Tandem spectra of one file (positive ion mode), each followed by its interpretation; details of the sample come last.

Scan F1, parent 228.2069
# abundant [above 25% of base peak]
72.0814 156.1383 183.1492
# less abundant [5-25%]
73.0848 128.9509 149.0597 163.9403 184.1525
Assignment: Ion formula C12H26N3O+; adduct and structure open. Estimated probability 0.92. It comes off at 3.2 min.
Peak formulas, by exact mass: m/z 183.1492 C10H19N2O+ (C2H7N lost) | m/z 156.1383 C9H18NO+ (C3H8N2 lost) | m/z 72.0814 C4H10N+

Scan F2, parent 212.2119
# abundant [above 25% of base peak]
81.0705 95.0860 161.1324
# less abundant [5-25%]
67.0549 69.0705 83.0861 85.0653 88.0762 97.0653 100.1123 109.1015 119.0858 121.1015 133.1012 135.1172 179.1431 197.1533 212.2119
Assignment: Ion formula C12H26N3+; adduct and structure open. This ion alone may not settle the call. Estimated probability 0.93. It comes off at 3.8 min.
Peak formulas, by exact mass: m/z 212.2119 C12H26N3+ (precursor) | m/z 109.1015 C8H13+ | m/z 100.1123 C6H14N+ | m/z 95.0860 C7H11+ | m/z 83.0861 C6H11+ | m/z 81.0705 C6H9+ | m/z 69.0705 C5H9+ | m/z 67.0549 C5H7+

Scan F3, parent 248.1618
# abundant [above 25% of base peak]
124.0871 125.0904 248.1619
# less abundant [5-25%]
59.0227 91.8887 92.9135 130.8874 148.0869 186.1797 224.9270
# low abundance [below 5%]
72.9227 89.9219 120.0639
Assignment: Ion formula C13H23NNaO2+; adduct and structure open. This ion alone may not settle the call. Estimated probability 0.97. It comes off at 3.9 min.

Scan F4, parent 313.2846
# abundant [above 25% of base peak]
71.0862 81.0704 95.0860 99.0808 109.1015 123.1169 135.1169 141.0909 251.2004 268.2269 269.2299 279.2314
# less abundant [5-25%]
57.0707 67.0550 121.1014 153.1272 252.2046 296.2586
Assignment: Best ion formula, uncertain: C18H37N2O2+. This ion alone may not settle the call. Estimated probability 0.81. It comes off at 4.7 min.
Peak formulas, by exact mass: m/z 296.2586 C18H34NO2+ (NH3 lost) | m/z 268.2269 C16H30NO2+ (C2H7N lost) | m/z 153.1272 C10H17O+ | m/z 141.0909 C8H13O2+ | m/z 135.1169 C10H15+ | m/z 123.1169 C9H15+ | m/z 121.1014 C9H13+ | m/z 109.1015 C8H13+ | m/z 99.0808 C6H11O+ | m/z 95.0860 C7H11+ | m/z 81.0704 C6H9+ | m/z 71.0862 C5H11+ | m/z 67.0550 C5H7+ | m/z 57.0707 C4H9+

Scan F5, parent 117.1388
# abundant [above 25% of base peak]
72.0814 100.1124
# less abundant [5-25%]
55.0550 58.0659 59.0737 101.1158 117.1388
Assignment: Likely formula C6H16N2 ([M+H]+, ion C6H17N2+). Estimated probability 0.97. It comes off at 8.3 min.
Peak formulas, by exact mass: m/z 117.1388 C6H17N2+ (precursor) | m/z 100.1124 C6H14N+ (NH3 lost) | m/z 72.0814 C4H10N+ (C2H7N lost) | m/z 58.0659 C3H8N+ (C3H9N lost) | m/z 55.0550 C4H7+ (C2H10N2 lost)

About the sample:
Mass spectrometer: Q Exactive
Study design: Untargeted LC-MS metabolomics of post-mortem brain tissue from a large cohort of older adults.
Run type: blank
Data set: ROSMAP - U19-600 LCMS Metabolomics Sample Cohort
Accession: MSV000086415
